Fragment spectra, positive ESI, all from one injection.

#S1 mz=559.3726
84.0774 = 2;
170.0938 = 4;
337.2536 = 1;
431.2799 = 1;
483.3597 = 5;
484.3661 = 1;
498.3536 = 2;
499.3592 = 1 [C30H47N2O4+ (loss of H5NaO2)];
501.3658 = 1;
506.3436 = 1;
514.3496 = 10;
515.3608 = 4;
524.3468 = 2;
537.3855 = 1;
541.3607 = 2;
542.3474 = 7 [C30H49NNaO6+ (loss of NH3)];
543.3566 = 3;
559.3719 = 100 [C30H52N2NaO6+ precursor]
ID: C30H52N2O6, seen as [M+Na]+. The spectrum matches Lys-CA, CC(CCC(=O)NC(CCCCN)C(=O)O)C1CCC2C3C(O)CC4CC(O)CCC4(C)C3CC(O)C12C (MSI level 2). It comes off at 231 s.

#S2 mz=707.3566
155.0175 = 17 [C7H7O2S+];
254.0509 = 19;
271.0767 = 23;
300.0562 = 19 [C12H14NO6S+];
317.0829 = 100;
318.0867 = 16;
319.2454 = 26;
337.2550 = 82;
338.2590 = 23;
607.3189 = 15;
653.3251 = 100 [C36H49N2O7S+ (loss of 3 H2O)];
654.3267 = 43;
655.3298 = 12;
671.3363 = 40 [C36H51N2O8S+ (loss of 2 H2O)];
672.3391 = 17;
689.3470 = 29 [C36H53N2O9S+ (loss of H2O)];
690.3487 = 12;
707.3563 = 85 [C36H55N2O10S+ precursor]
ID: Ion formula probably C36H55N2O10S+. Class: Steroids and steroid derivatives. Confidence 0.69. It comes off at 235 s.

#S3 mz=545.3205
110.0690 = 2;
155.0433 = 31 [C4H8N2NaO3+];
156.0289 = 7 [C4H7NNaO4+];
156.0775 = 5;
337.2546 = 4;
413.2708 = 13;
414.2716 = 3;
430.2932 = 5;
431.2920 = 3;
446.2599 = 2 [C25H36NO6+ (loss of C3H10NNaO)];
456.3092 = 9;
457.3125 = 3;
510.2848 = 6;
527.3108 = 7 [C28H44N2NaO6+ (loss of H2O)];
528.2940 = 31 [C28H43NNaO7+ (loss of NH3)];
529.2957 = 11;
530.3026 = 4;
545.3198 = 100 [C28H46N2NaO7+ precursor]
ID: Likely formula C28H46N2O7 ([M+Na]+, ion C28H46N2NaO7+). Class: Steroids and steroid derivatives. Confidence 0.94. It comes off at 245 s.

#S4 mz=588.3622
137.0681 = 1;
152.0781 = 1;
156.0764 = 2;
181.0637 = 1 [C11H10NaO+];
198.0870 = 5 [C6H13N3NaO3+];
200.0683 = 2;
337.2543 = 1;
413.2695 = 2;
431.2860 = 1;
495.3200 = 1;
545.3553 = 2;
553.3326 = 2;
554.3281 = 1;
570.3532 = 3 [C30H49N3NaO6+ (loss of H2O)];
571.3362 = 15 [C30H48N2NaO7+ (loss of NH3)];
572.3378 = 4;
573.3431 = 1;
588.3614 = 100 [C30H51N3NaO7+ precursor]
ID: Level 2: Citrulline-CA | C30H51N3O7 | [M+Na]+ | CC(CCC(=O)NC(CCCNC(N)=O)C(=O)O)C1CCC2C3C(O)CC4CC(O)CCC4(C)C3CC(O)C12C. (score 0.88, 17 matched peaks). It comes off at 249 s.

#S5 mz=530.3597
110.0709 = 37 [C5H8N3+];
156.0783 = 100 [C6H10N3O2+];
157.0803 = 8;
211.1529 = 3;
321.2594 = 3 [C24H33+];
339.2784 = 2;
448.3349 = 6 [C29H42N3O+ (loss of CH6O4)];
449.3288 = 2;
466.3465 = 4 [C29H44N3O2+ (loss of CH2O2 + H2O)];
476.3296 = 3 [C30H42N3O2+ (loss of 3 H2O)];
494.3380 = 32 [C30H44N3O3+ (loss of 2 H2O)];
495.3440 = 15;
496.3466 = 2;
512.3510 = 55 [C30H46N3O4+ (loss of H2O)];
513.3542 = 14;
514.3536 = 6;
530.3597 = 46 [C30H48N3O5+ precursor]
ID: [M+H]+, C30H47N3O5, CC(CCC(=O)NC(Cc1cnc[nH]1)C(=O)O)C1CCC2C3CCC4CC(O)CCC4(C)C3CC(O)C12C, His-DCA [level 2] Alternative with the same formula: His-CDCA (CC(CCC(=O)NC(Cc1c[nH]cn1)C(=O)O)C1CCC2C3C(O)CC4CC(O)CCC4(C)C3CCC12C). It comes off at 251 s.

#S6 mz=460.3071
106.0498 = 64 [C3H8NO3+];
107.0848 = 19;
119.0843 = 14;
159.1189 = 14 [C12H15+];
188.0952 = 20;
199.1507 = 36 [C15H19+];
209.1349 = 36 [C16H17+];
211.1502 = 23 [C16H19+];
213.1657 = 22 [C16H21+];
227.1438 = 37 [C16H19O+];
227.1826 = 25 [C17H23+];
229.1602 = 13 [C16H21O+];
237.1673 = 13 [C18H21+];
319.2438 = 56 [C24H31+ (loss of C3H11NO5)];
337.2555 = 100 [C24H33O+ (loss of C3H9NO4)];
338.2603 = 26;
442.2969 = 55 [C27H40NO4+ (loss of H2O)];
443.2986 = 18
ID: The ion is C27H42NO5+. Class: Steroids and steroid derivatives. Confidence 1.00. It comes off at 254 s.

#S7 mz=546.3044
134.0464 = 1 [C4H8NO4+];
156.0282 = 11 [C4H7NNaO4+];
175.1206 = 1;
337.2570 = 2 [C24H33O+];
395.2566 = 1 [C24H36NaO3+ (loss of C4H9NO5)];
413.2683 = 26;
414.2728 = 9;
415.2723 = 1;
431.2792 = 7;
432.2805 = 2;
470.2928 = 2;
471.2922 = 1;
496.3498 = 1;
510.2856 = 2;
528.2936 = 13 [C28H43NNaO7+ (loss of H2O)];
529.2983 = 4;
531.3982 = 1;
546.3046 = 100 [C28H45NNaO8+ precursor]
ID: [M+Na]+, C28H45NO8, CC(CCC(=O)NC(CC(=O)O)C(=O)O)C1CCC2C3C(O)CC4CC(O)CCC4(C)C3CC(O)C12C, Asp-CA [level 2]. It comes off at 257 s.

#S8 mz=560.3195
130.0498 = 1 [C5H8NO3+];
148.0609 = 1 [C5H10NO4+];
152.0338 = 1 [C5H7NNaO3+];
170.0440 = 4 [C5H9NNaO4+];
319.2472 = 1;
337.2566 = 2 [C24H33O+];
413.2686 = 11;
414.2697 = 3;
431.2780 = 3 [C24H40NaO5+ (loss of C5H7NO3)];
432.2777 = 1;
447.2407 = 1;
465.2545 = 2 [C25H37O8+ (loss of C4H10NNa)];
484.3074 = 3;
485.3104 = 1;
542.3111 = 8 [C29H45NNaO7+ (loss of H2O)];
543.3117 = 3;
558.2748 = 1;
560.3199 = 100 [C29H47NNaO8+ precursor]
ID: Putatively Glu-CA (C29H47NO8, [M+Na]+): CC(CCC(=O)NC(CCC(=O)O)C(=O)O)C1CCC2C3C(O)CC4CC(O)CCC4(C)C3CC(O)C12C. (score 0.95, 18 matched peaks). It comes off at 259 s.

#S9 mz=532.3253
120.0652 = 2 [C4H10NO3+];
142.0486 = 6 [C4H9NNaO3+];
337.2563 = 2;
413.2688 = 22;
414.2720 = 6;
431.2794 = 3;
452.3130 = 1;
456.3120 = 3;
470.3247 = 17;
471.3308 = 4;
486.2544 = 1;
496.3029 = 1;
504.2653 = 7;
505.2645 = 3;
514.3150 = 12 [C28H45NNaO6+ (loss of H2O)];
515.3189 = 4;
522.2735 = 1;
532.3255 = 100 [C28H47NNaO7+ precursor]
ID: [M+Na]+ of Thr-CA (C28H47NO7); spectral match. CC(O)C(NC(=O)CCC(C)C1CCC2C3C(O)CC4CC(O)CCC4(C)C3CC(O)C12C)C(=O)O. It comes off at 262 s.

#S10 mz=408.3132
100.0746 = 36;
105.0707 = 14;
107.0842 = 16;
119.0849 = 15;
121.1010 = 16;
157.1017 = 18 [C12H13+];
159.1186 = 19 [C12H15+];
185.1352 = 16 [C14H17+];
199.1510 = 36 [C15H19+];
209.1344 = 36 [C16H17+ (loss of C8H25NO4)];
213.1646 = 37 [C16H21+ (loss of C8H21NO4)];
225.1663 = 17;
227.1448 = 41;
227.1833 = 18;
319.2464 = 38 [C24H31+ (loss of H11NO4)];
337.2543 = 100 [C24H33O+ (loss of H9NO3)];
338.2584 = 25;
354.2806 = 73 [C24H36NO+ (loss of 3 H2O)]
ID: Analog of glycocholic acid (CC(CCC(=O)NCC(=O)O)C1CCC2C3C(O)CC4CC(O)CCC4(C)C3CC(O)C12C); mass difference -58.0055, -C2H2O2. Formula C24H41NO4, [M+H]+. Treat the relationship as a lead only. It comes off at 268 s.

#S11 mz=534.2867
95.0848 = 1;
136.0749 = 6 [C6H11NNaO+];
182.0838 = 2 [C9H12NO3+];
209.1355 = 2;
231.1767 = 2 [C16H23O+];
243.1785 = 1 [C14H27OS+];
319.2460 = 3;
337.2552 = 7;
395.2535 = 5;
413.2680 = 32 [C24H38NaO4+ (loss of C3H7NO2S)];
414.2690 = 7;
415.2664 = 2;
431.2794 = 4;
498.2439 = 2;
516.2782 = 10 [C27H43NNaO5S+ (loss of H2O)];
518.3199 = 3;
519.3271 = 2;
534.2866 = 100 [C27H45NNaO6S+ precursor]
ID: Putatively Cys-CA (C27H45NO6S, [M+Na]+): C(S)C(NC(=O)CCC(C)C1CCC2C3C(O)CC4CC(O)CCC4(C)C3CC(O)C12C)C(=O)O. It comes off at 290 s.

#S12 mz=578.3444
188.0699 = 6 [C9H11NNaO2+];
189.0735 = 1;
205.1000 = 1;
209.1342 = 1;
227.1448 = 1;
337.2524 = 2;
396.2627 = 1;
413.2680 = 15 [C24H38NaO4+ (loss of C9H11NO2)];
414.2729 = 4;
415.2769 = 1;
430.2939 = 1;
431.2781 = 3 [C24H40NaO5+ (loss of C9H9NO)];
432.2841 = 1;
542.3251 = 1;
560.3363 = 8 [C33H47NNaO5+ (loss of H2O)];
561.3369 = 3;
562.3438 = 1;
578.3455 = 100 [C33H49NNaO6+ precursor]
ID: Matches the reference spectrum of Phe-CA. Formula C33H49NO6, ion [M+Na]+, structure CC(CCC(=O)NC(Cc1ccccc1)C(=O)O)C1CCC2C3C(O)CC4CC(O)CCC4(C)C3CC(O)C12C. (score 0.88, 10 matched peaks). It comes off at 328 s.

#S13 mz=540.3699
107.0860 = 9 [C8H11+];
120.0809 = 86 [C8H10N+];
159.1179 = 10 [C12H15+];
161.1334 = 11 [C12H17+];
166.0884 = 100 [C9H12NO2+];
167.0914 = 14;
199.1496 = 12 [C15H19+];
201.1637 = 10 [C15H21+];
213.1638 = 10 [C16H21+];
215.1817 = 12 [C16H23+];
229.1634 = 15;
248.1322 = 9;
321.2604 = 23 [C24H33+];
322.2621 = 14 [C16H36NO5+];
339.2703 = 40 [C24H35O+];
340.2736 = 10;
504.3527 = 19 [C33H46NO3+ (loss of 2 H2O)];
505.3530 = 15
ID: C33H49NO5, seen as [M+H]+. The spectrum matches Phe-DCA, C1CC2CC(O)CCC2(C)C2CC(O)C3(C)C(C(C)CCC(=O)NC(Cc4ccccc4)C(=O)O)CCC3C12 (MSI level 2). The isomer Phe-HDCA (CC(CCC(=O)NC(Cc1ccccc1)C(=O)O)C1CCC2C3CC(O)C4CC(O)CCC4(C)C3CCC12C) fits about as well. It comes off at 377 s.

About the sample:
MS platform: maXis
Material: synthetic conjugated bile acid mixture (bile acids CA, CDCA, DCA, HDCA, UDCA, muricholic acids with amino acids)
Run type: standard
Method: maXis Q-ToF LC-MS/MS
Study: Synthetic Conjugated Bile Acid Mixtures qtof
